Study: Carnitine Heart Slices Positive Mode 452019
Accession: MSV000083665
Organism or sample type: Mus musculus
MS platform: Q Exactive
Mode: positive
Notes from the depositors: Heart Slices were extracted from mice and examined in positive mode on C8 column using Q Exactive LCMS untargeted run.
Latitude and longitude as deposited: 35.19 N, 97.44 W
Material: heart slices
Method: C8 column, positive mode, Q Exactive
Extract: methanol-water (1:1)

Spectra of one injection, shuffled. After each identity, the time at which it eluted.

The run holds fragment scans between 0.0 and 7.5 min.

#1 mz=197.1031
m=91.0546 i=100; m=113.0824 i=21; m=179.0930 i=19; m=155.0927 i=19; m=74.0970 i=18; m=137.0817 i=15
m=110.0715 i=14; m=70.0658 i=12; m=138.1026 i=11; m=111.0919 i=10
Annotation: Ion C8H13N4O2+, likely [M+H]+ of C8H12N4O2; structure open. Confidence 0.83. Eluted at 3.9 min.
Annotated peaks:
  70.0658: C4H8N+
  110.0715: C5H8N3+ (C3H5NO2 lost)
  111.0919: C6H11N2+ (C2H2N2O2 lost)
  113.0824: C4H9N4+ (C4H4O2 lost)
  137.0817: C6H9N4+ (C2H4O2 lost)
  138.1026: C7H12N3+ (CHNO2 lost)
  155.0927: C6H11N4O+ (C2H2O lost)
  179.0930: C8H11N4O+ (H2O lost)

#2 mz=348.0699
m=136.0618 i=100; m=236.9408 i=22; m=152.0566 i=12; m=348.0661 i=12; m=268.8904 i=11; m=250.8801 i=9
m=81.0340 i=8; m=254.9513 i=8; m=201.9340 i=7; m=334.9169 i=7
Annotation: Ion C10H15N5O7P+, likely [M+H]+ of C10H14N5O7P; structure open. Confidence 1.00. Eluted at 0.4 min.
Chance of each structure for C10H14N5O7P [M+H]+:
  2'-Adenylic acid, Nc1ncnc2c1ncn2C1OC(CO)C(O)C1OP(=O)(O)O (47%)
  3'-AMP, Nc1ncnc2c1ncn2C1OC(CO)C(OP(=O)(O)O)C1O (19%)
  adenosine 5'-monophosphate, Nc1ncnc2c1ncn2C1OC(COP(=O)(O)O)C(O)C1O (3%)
  none of these (31%)
Annotated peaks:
  81.0340: C5H5O+

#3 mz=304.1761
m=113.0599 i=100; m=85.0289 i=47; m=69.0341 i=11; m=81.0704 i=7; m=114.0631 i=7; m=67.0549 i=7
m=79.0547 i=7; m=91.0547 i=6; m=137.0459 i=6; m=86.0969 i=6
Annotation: [M+H]+ of CAR 7:1;O2, C14H25NO6 (rule-based lipid annotation). The places of the oxygens and of any double bond are not determined. Eluted at 2.3 min.
Annotated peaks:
  67.0549: C5H7+
  69.0341: C4H5O+
  79.0547: C6H7+
  81.0704: C6H9+
  85.0289: C4H5O2+
  86.0969: C5H12N+
  91.0547: C7H7+
  113.0599: C6H9O2+

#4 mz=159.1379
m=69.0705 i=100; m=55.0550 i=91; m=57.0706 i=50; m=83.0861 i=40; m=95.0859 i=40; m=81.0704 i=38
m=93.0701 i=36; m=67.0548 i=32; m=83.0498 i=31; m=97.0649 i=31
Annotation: Ion C9H19O2+, likely [M+H]+ of C9H18O2; structure open. Confidence 0.99. Eluted at 0.1 min.
Chance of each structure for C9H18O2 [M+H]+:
  7-methyloctanoic acid, CC(C)CCCCCC(=O)O (11%)
  Perlargonic acid, CCCCCCCCC(=O)O (9%)
  2-methyloctanoic acid, CCCCCCC(C)C(=O)O (7%)
  6-methyloctanoic acid, CCC(C)CCCCC(=O)O (5%)
  2,6-dimethylheptanoic acid, CC(C)CCCC(C)C(=O)O (4%)
  none of these (64%)
Annotated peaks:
  55.0550: C4H7+
  57.0706: C4H9+
  67.0548: C5H7+ (C4H12O2 lost)
  69.0705: C5H9+ (C4H10O2 lost)
  81.0704: C6H9+ (C3H10O2 lost)
  83.0498: C5H7O+ (C4H12O lost)
  83.0861: C6H11+ (C3H8O2 lost)
  93.0701: C7H9+ (C2H10O2 lost)
  95.0859: C7H11+ (C2H8O2 lost)
  97.0649: C6H9O+ (C3H10O lost)

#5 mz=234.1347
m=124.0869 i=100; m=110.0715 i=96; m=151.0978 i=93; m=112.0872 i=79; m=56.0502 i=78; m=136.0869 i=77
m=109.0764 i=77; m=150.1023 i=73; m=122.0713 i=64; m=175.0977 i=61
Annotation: Ion formula C11H16N5O+; adduct and structure open. This ion alone may not settle the call. Confidence 0.92. Eluted at 5.3 min.
Annotated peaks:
  56.0502: C3H6N+
  109.0764: C6H9N2+
  110.0715: C5H8N3+
  112.0872: C5H10N3+
  122.0713: C6H8N3+
  124.0869: C6H10N3+
  136.0869: C7H10N3+ (C4H6N2O lost)
  150.1023: C8H12N3+ (C3H4N2O lost)
  151.0978: C7H11N4+ (C4H5NO lost)
  175.0977: C9H11N4+ (C2H5NO lost)
